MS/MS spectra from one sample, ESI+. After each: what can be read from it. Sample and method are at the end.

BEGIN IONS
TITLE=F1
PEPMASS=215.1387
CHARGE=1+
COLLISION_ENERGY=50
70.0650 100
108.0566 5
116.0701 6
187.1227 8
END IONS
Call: Ion C10H19N2O3+, likely [M+H]+ of C10H18N2O3; structure open. Class: Carboxylic acids and derivatives. RT = 18.7 min.
Assigned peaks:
- m/z 116.0701 C5H10NO2+ (C5H9NO lost)
- m/z 70.0650 C4H8N+
Chance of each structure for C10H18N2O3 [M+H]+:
- 12% H-Pro-Val-OH, CC(C)C(NC(=O)C1CCCN1)C(=O)O
- 88% something else

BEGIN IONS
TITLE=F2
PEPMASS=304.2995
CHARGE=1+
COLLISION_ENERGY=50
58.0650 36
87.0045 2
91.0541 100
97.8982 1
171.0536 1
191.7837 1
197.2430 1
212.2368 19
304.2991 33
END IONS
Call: The ion is C21H38N+. Class: Benzene and substituted derivatives. RT = 18.7 min.
Assigned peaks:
- m/z 304.2991 precursor
- m/z 212.2368 C14H30N+ (C7H8 lost)
- m/z 91.0541 C7H7+
- m/z 58.0650 C3H8N+

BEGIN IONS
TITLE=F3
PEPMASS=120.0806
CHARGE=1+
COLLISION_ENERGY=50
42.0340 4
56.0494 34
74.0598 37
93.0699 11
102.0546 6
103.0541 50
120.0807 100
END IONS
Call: The ion is C8H10N+. May be an in-source fragment. RT = 18.7 min.
Assigned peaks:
- m/z 120.0807 precursor
- m/z 103.0541 C8H7+ (NH3 lost)
- m/z 93.0699 C7H9+ (HCN lost)
- m/z 56.0494 C3H6N+ (C5H4 lost)
- m/z 42.0340 C2H4N+ (C6H6 lost)

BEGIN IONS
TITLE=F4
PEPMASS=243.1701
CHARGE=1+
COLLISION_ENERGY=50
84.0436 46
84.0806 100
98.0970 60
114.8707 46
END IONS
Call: The ion is C12H23N2O3+. RT = 18.7 min.
Assigned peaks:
- m/z 98.0970 C6H12N+
- m/z 84.0806 C5H10N+
- m/z 84.0436 C4H6NO+

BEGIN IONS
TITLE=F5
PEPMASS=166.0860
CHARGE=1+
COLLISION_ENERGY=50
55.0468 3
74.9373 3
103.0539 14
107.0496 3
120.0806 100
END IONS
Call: Phenylalanine, NC(Cc1ccccc1)C(=O)O; C9H11NO2, [M+H]+. No standard was run. Class: Carboxylic acids and derivatives. RT = 18.7 min.
Assigned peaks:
- m/z 120.0806 C8H10N+ phenylalanine immonium
- m/z 103.0539 C8H7+ (CH5NO2 lost)
Chance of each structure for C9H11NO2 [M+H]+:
- 94% Phenylalanine, NC(Cc1ccccc1)C(=O)O
- 6% something else

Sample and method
Instrument: Thermo Orbitrap Exploris 240
Run type: blank
Run details: material: Bacterial cells
Dataset: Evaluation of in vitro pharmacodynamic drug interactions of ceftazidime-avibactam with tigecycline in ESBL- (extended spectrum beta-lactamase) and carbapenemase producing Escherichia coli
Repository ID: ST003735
